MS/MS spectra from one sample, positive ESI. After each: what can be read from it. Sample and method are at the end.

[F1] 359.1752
81.0705 5 = C6H9+
91.0548 100 = C7H7+
95.0860 5 = C7H11+
105.0704 4 = C8H9+
107.0860 5 = C8H11+
109.1016 6 = C8H13+
119.0861 6 = C9H11+
121.1014 5 = C9H13+
133.1012 4 = C10H13+
145.1014 4
157.1012 4
181.1015 18 = C14H13+
197.1327 4 = C15H17+
277.0961 5
299.2008 4
309.1851 4
323.2003 4
327.1953 8
341.1659 23 = C23H21N2O+
341.2084 5
341.2903 6
359.1758 97 = precursor
Which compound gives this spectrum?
Best ion formula, uncertain: C23H23N2O2+. Eluted at 10.7 min.

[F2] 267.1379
81.0704 12 = C6H9+
85.0655 12 = C5H9O+
95.0861 19 = C7H11+
98.9848 11
105.0705 7 = C8H9+
107.0862 12 = C8H11+
109.1017 29 = C8H13+
119.0860 7 = C9H11+
121.1016 8 = C9H13+
123.1172 10
135.1172 8 = C10H15+
161.0598 92 = C10H9O2+
183.1173 7 = C14H15+
191.1801 7
193.1226 33
207.1173 9 = C16H15+
211.1122 7 = C15H15O+
221.1334 7 = C17H17+
225.1280 10 = C16H17O+
238.0995 15 = C16H14O2+•
249.1281 20 = C18H17O+
267.1384 100 = precursor
What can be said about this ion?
The ion is C18H19O2+. Eluted at 10.4 min.

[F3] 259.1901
81.0705 15 = C6H9+
83.0497 15 = C5H7O+
101.0602 67 = C5H9O2+
109.0654 5 = C7H9O+
111.0445 77 = C6H7O2+
119.0858 5 = C9H11+
121.1017 7 = C9H13+
129.0183 12
129.0548 100 = C6H9O3+
137.0599 6 = C8H9O2+
147.0651 40 = C6H11O4+
157.1015 9
171.1169 9 = C13H15+
185.0969 6
185.1175 28 = C10H17O3+
185.1331 9
199.1119 7
199.1482 11
203.1281 7 = C10H19O4+
213.1640 13
217.1225 5
241.1591 11
Annotation?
Likely formula C14H26O4 ([M+H]+, ion C14H27O4+). Eluted at 10.5 min.

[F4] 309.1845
81.0706 18 = C6H9+
95.0861 16 = C7H11+
105.0705 14 = C8H9+
109.1017 19 = C8H13+
119.0860 14 = C9H11+
121.1017 14 = C9H13+
123.0807 16 = C8H11O+
129.0704 14 = C10H9+
133.0649 100 = C9H9O+
133.1015 15 = C10H13+
157.1014 29
159.1178 14 = C12H15+
161.0966 14 = C11H13O+
207.1174 18 = C16H15+
221.1328 16 = C17H17+
235.1116 46 = C17H15O+
249.1273 15 = C18H17O+
249.1640 17 = C19H21+
253.1233 31 = C17H17O2+
263.1792 63 = C20H23+
291.1751 40 = C21H23O+
309.1854 91 = precursor
Best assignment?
The ion is C21H25O2+. Eluted at 10.7 min.

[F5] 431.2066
95.0500 37 = C6H7O+
95.0861 39 = C7H11+
105.0706 37 = C8H9+
107.0862 51 = C8H11+
109.0653 34 = C7H9O+
119.0861 43 = C9H11+
121.1015 38 = C9H13+
133.1017 42 = C10H13+
145.1016 43 = C11H13+
157.1014 49
159.1170 40 = C12H15+
161.0964 41 = C11H13O+
171.1170 44 = C13H15+
173.0967 40
183.1177 34 = C14H15+
187.1121 44 = C13H15O+
241.1226 35 = C16H17O2+
325.1790 35
353.1755 39 = C22H25O4+
367.1910 60 = C23H27O4+
395.1860 50 = C24H27O5+
413.1984 100 = C24H29O6+
What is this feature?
The ion is C24H31O7+. Eluted at 7.9 min.

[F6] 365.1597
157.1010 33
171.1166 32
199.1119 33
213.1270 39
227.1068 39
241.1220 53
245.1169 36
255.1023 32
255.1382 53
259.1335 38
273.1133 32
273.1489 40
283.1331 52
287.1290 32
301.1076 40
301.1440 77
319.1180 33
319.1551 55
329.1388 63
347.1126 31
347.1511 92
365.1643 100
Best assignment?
Not annotated. Eluted at 4.9 min.

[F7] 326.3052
79.0551 4 = C6H7+
81.0704 9 = C6H9+
83.0863 12 = C6H11+
88.9589 2
91.9540 3
93.0706 4 = C7H9+
95.0862 20 = C7H11+
97.1017 8 = C7H13+
107.0864 3 = C8H11+
109.1015 5 = C8H13+
111.1171 3 = C8H15+
121.1016 12 = C9H13+
123.1173 3 = C9H15+
135.1172 8 = C10H15+
149.1324 3 = C11H17+
265.2522 4
308.2943 16
309.2790 43 = C20H37O2+
326.3056 100 = precursor
Best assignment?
The ion is C20H40NO2+. Class: Organonitrogen compounds. Eluted at 11.0 min.

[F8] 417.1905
105.0705 11 = C8H9+
107.0860 17 = C8H11+
119.0860 11 = C9H11+
135.0810 9 = C9H11O+
145.1018 11 = C11H13+
157.1020 11
159.1184 9
171.1171 9 = C13H15+
183.1174 10 = C14H15+
199.1124 10 = C14H15O+
223.1492 10 = C17H19+
239.1443 8 = C17H19O+
267.1384 12 = C18H19O2+
285.1486 44 = C18H21O3+
313.1449 11 = C19H21O4+
331.1544 28 = C19H23O5+
339.1609 11 = C21H23O4+
353.1757 15 = C22H25O4+
381.1670 15
381.2094 10
399.1779 34
417.1921 100 = precursor
Identity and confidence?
The ion is C23H29O7+. Eluted at 8.0 min.

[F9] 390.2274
81.0704 10 = C6H9+
95.0497 9 = C6H7O+
95.0864 11 = C7H11+
109.0651 9 = C7H9O+
109.1015 11 = C8H13+
121.1014 10 = C9H13+
139.0753 9 = C8H11O2+
157.1009 11
171.1169 11 = C13H15+
185.1326 9 = C14H17+
197.1335 11 = C15H17+
267.1749 12 = C19H23O+
281.1901 12 = C20H25O+
285.1858 13 = C19H25O2+
313.1807 9 = C20H25O3+
327.1958 14 = C21H27O3+
327.2332 14
341.1747 20 = C21H25O4+
355.1479 10
355.1909 100 = C22H27O4+
355.2282 18
373.1989 48
What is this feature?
Likely formula C22H28O5 ([M+NH4]+, ion C22H32NO5+). Eluted at 10.2 min.

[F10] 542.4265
85.1020 11 = C6H13+
87.0445 7 = C4H7O2+
89.0603 100 = C4H9O2+
97.1019 6 = C7H13+
117.0913 9 = C6H13O2+
121.1015 5 = C9H13+
133.0862 54 = C6H13O3+
145.1012 5 = C11H13+
159.1167 7 = C12H15+
161.0977 5
177.0983 5
177.1117 21 = C8H17O4+
184.0742 5
215.1100 5
215.1286 18 = C11H19O4+
283.2632 23 = C18H35O2+
287.2591 7 = C17H35O3+
314.0129 5
371.2286 13 = C16H35O9+
507.2608 5
525.4011 12 = C27H57O9+
539.3038 5
What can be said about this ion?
Likely formula C27H56O9 ([M+NH4]+, ion C27H60NO9+). Class: Organooxygen compounds. Eluted at 10.6 min.
Candidates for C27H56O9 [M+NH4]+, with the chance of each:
- CCCCCCCCCCCOCCOCCOCCOCCOCCOCCOCCOCCO: 0.52
- not listed: 0.48

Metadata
Source given for the study: environmental samples
Mass spectrometer: Q Exactive
Preparation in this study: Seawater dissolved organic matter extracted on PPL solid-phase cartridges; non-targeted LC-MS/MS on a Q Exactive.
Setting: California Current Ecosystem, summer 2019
Extract: PPL solid-phase extraction
Material: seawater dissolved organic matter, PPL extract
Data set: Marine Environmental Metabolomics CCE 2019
